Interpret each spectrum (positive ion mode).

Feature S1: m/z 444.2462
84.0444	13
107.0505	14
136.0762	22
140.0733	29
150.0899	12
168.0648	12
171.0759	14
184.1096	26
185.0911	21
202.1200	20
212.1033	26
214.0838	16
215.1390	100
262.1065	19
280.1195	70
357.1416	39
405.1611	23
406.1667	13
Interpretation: C19H34N5O7+; most likely C19H33N5O7 as [M+H]+. No structure assigned. RT 1.1 min.
Possible structures for C19H33N5O7 [M+H]+ (probability): CC(C)C(NC(=O)C1CCCN1C(=O)C(NC(=O)C(N)CCC(N)=O)C(C)O)C(=O)O (in silico) (13%); something else (87%)
Fragment ions: 357.1416 C14H21N4O7+; 280.1195 C14H18NO5+; 215.1390 C10H19N2O3+; 212.1033 C9H14N3O3+; 185.0911 C8H13N2O3+; 171.0759 C7H11N2O3+; 168.0648 C8H10NO3+; 150.0899 C7H10N4+•; 136.0762 C8H10NO+; 84.0444 C4H6NO+

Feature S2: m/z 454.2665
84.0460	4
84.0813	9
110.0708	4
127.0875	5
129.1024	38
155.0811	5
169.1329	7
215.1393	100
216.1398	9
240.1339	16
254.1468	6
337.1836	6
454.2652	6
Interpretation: C21H36N5O6+; most likely C21H35N5O6 as [M+H]+. No structure assigned. Likely class: Polypeptides. RT 1.3 min.
Possible structures for C21H35N5O6 [M+H]+ (probability): CC(C)C(NC(=O)C1CCCN1C(=O)C(CCCCN)NC(=O)C1CCC(=O)N1)C(=O)O (in silico) (22%); something else (78%)
Fragment ions: 454.2652 precursor; 254.1468 C7H20N5O5+; 240.1339 C11H18N3O3+; 215.1393 C10H19N2O3+; 169.1329 C9H17N2O+; 155.0811 C7H11N2O2+; 129.1024 C6H13N2O+; 127.0875 C6H11N2O+; 110.0708 C5H8N3+; 84.0813 C5H10N+

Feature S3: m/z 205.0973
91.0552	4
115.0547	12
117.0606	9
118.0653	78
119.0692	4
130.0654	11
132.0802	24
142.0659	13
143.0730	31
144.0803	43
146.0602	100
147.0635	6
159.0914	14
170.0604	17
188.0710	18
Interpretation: Neutral formula C11H12N2O2 ([M+H]+); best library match Tryptophan, SMILES NC(Cc1c[nH]c2ccccc12)C(=O)O. RT 1.4 min.
Fragment ions: 188.0710 C11H10NO2+; 170.0604 C11H8NO+; 159.0914 C10H11N2+ tryptophan immonium; 146.0602 C9H8NO+; 144.0803 C10H10N+; 143.0730 C10H9N+•; 142.0659 C10H8N+; 132.0802 C9H10N+ (*Cc1c[nH]c2ccccc12); 130.0654 C9H8N+ indolylmethyl (quinolinium); 118.0653 C8H8N+ (*c1c[nH]c2ccccc12); 115.0547 C9H7+; 91.0552 C7H7+

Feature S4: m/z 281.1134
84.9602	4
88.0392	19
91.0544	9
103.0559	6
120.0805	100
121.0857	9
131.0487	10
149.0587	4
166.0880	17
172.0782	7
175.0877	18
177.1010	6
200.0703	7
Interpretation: Asp-Phe, NC(CC(=O)O)C(=O)NC(Cc1ccccc1)C(=O)O or a close isomer (C13H16N2O5, [M+H]+). Likely class: Carboxylic acids and derivatives. RT 1.5 min.
Possible structures for C13H16N2O5 [M+H]+ (probability): Asp-Phe, NC(CC(=O)O)C(=O)NC(Cc1ccccc1)C(=O)O (95%); something else (5%)
Fragment ions: 200.0703 C12H10NO2+; 131.0487 C9H7O+; 120.0805 C8H10N+; 91.0544 C7H7+; 88.0392 C3H6NO2+

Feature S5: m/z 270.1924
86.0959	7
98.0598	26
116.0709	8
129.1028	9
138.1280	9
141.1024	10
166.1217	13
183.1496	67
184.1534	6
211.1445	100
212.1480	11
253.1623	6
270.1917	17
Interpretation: C12H24N5O2+; most likely C12H23N5O2 as [M+H]+. No structure assigned. RT 1.2 min.
Possible structures for C12H23N5O2 [M+H]+ (probability): cyclo(L-Leu-Arg), CC(C)CC1NC(=O)C(CCCNC(=N)N)NC1=O (44%); CCC(C)C1NC(=O)C(CCCNC(=N)N)NC1=O (in silico) (7%); something else (49%)
Fragment ions: 270.1917 precursor; 211.1445 C11H19N2O2+; 183.1496 C10H19N2O+; 141.1024 C7H13N2O+; 138.1280 C9H16N+; 129.1028 C6H13N2O+; 116.0709 C5H10NO2+; 98.0598 C5H8NO+; 86.0959 C5H12N+

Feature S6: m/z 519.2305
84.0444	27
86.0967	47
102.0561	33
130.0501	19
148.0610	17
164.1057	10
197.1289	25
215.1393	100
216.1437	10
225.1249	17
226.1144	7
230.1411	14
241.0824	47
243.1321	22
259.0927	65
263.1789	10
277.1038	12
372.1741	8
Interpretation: C21H35N4O11+; most likely C21H34N4O11 as [M+H]+. No structure assigned. RT 1.2 min.
Possible structures for C21H34N4O11 [M+H]+ (probability): CC(C)CC(NC(=O)C(N)CCC(=O)O)C(=O)NC(CCC(=O)O)C(=O)NC(CCC(=O)O)C(=O)O (in silico) (15%); something else (85%)
Fragment ions: 277.1038 C10H17N2O7+; 259.0927 C10H15N2O6+; 241.0824 C10H13N2O5+; 230.1411 C14H18N2O+•; 225.1249 C14H15N3+•; 215.1393 C10H19N2O3+; 197.1289 C10H17N2O2+; 164.1057 C8H12N4+•; 148.0610 C5H10NO4+; 130.0501 C5H8NO3+; 86.0967 C5H12N+; 84.0444 C4H6NO+

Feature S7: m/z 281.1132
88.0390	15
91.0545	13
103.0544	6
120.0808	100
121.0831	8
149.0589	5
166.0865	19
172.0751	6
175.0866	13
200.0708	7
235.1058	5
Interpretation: Formula C13H16N2O5, ion [M+H]+. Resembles Asp-Phe (NC(CC(=O)O)C(=O)NC(Cc1ccccc1)C(=O)O) but not peak for peak; possibly an isomer. RT 1.5 min.
Fragment ions: 200.0708 C12H10NO2+; 175.0866 C10H11N2O+; 172.0751 C11H10NO+; 166.0865 C9H12NO2+; 149.0589 C9H9O2+; 120.0808 C8H10N+; 103.0544 C8H7+; 91.0545 C7H7+; 88.0390 C3H6NO2+

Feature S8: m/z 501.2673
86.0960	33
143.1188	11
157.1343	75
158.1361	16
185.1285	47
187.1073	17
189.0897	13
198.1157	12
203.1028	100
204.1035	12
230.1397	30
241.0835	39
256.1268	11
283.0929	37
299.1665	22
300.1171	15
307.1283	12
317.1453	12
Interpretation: C21H37N6O8+; most likely C21H36N6O8 as [M+H]+. No structure assigned. Likely class: Polypeptides. RT 1.0 min.
Possible structures for C21H36N6O8 [M+H]+ (probability): CC(C)CC(NC(=O)C(C)N)C(=O)NC(CC(N)=O)C(=O)N1CCCC1C(=O)NC(CO)C(=O)O (in silico) (10%); something else (90%)
Fragment ions: 317.1453 C12H21N4O6+; 307.1283 C15H19N2O5+; 300.1171 C10H16N6O5+•; 299.1665 C8H23N6O6+; 283.0929 C12H15N2O6+; 241.0835 C11H9N6O+; 198.1157 C13H14N2+•; 189.0897 C10H11N3O+•; 187.1073 C8H15N2O3+; 185.1285 C9H17N2O2+; 157.1343 C8H17N2O+; 143.1188 C7H15N2O+; 86.0960 C5H12N+

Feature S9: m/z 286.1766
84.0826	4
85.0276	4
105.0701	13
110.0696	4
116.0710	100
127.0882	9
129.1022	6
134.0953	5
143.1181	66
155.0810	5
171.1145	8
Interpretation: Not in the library, but it fragments like Leucylproline (CC(C)CC(N)C(=O)N1CCCC1C(=O)O) offset by +57.0215 = +C2H3NO. So [M+H]+ of C13H23N3O4. Treat the relationship as a lead only. RT 0.9 min.
Fragment ions: 143.1181 C7H15N2O+; 129.1022 C6H13N2O+; 116.0710 C5H10NO2+; 105.0701 C8H9+

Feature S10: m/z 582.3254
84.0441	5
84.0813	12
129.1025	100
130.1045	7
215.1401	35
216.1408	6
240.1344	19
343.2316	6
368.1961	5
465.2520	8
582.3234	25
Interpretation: C26H44N7O8+; most likely C26H43N7O8 as [M+H]+. No structure assigned. RT 1.4 min.
Fragment ions: 582.3234 precursor; 343.2316 C11H31N6O6+; 240.1344 C11H18N3O3+; 215.1401 C10H19N2O3+; 129.1025 C6H13N2O+; 84.0813 C5H10N+; 84.0441 C4H6NO+

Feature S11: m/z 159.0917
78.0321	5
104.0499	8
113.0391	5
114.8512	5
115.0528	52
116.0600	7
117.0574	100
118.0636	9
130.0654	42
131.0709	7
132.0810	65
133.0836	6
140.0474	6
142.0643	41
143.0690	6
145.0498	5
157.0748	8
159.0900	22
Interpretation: C10H11N2+; most likely C10H10N2 as [M+H]+. No structure assigned. RT 1.4 min.
Possible structures for C10H10N2 [M+H]+ (probability): 1,2,3,4-tetrahydropyrrolo[2,3-b]indole, c1ccc2c3c([nH]c2c1)NCC3 (39%); 3-(aziridin-2-yl)-1H-indole, c1ccc2c(C3CN3)c[nH]c2c1 (10%); 2-(1H-indol-3-yl)ethanimine, N=CCc1c[nH]c2ccccc12 (6%); something else (45%)
Fragment ions: 159.0900 precursor; 142.0643 C10H8N+; 132.0810 C9H10N+; 130.0654 C9H8N+; 117.0574 C8H7N+•; 113.0391 C9H5+; 104.0499 C7H6N+

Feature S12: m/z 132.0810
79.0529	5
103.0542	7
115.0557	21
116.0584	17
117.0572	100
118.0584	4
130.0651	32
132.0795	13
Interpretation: Composition C9H10N+; not identified further. May be an in-source fragment. RT 1.4 min.
Fragment ions: 132.0795 precursor; 117.0572 C8H7N+•; 103.0542 C8H7+

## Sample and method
Species: Prevotella bivia
Acquired on: maXis
Time: 72 h anaerobic incubation
Material: bacterial culture
Method: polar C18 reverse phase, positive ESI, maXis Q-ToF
Strain: Prevotella bivia DNF00650
Extract: methanol
Medium: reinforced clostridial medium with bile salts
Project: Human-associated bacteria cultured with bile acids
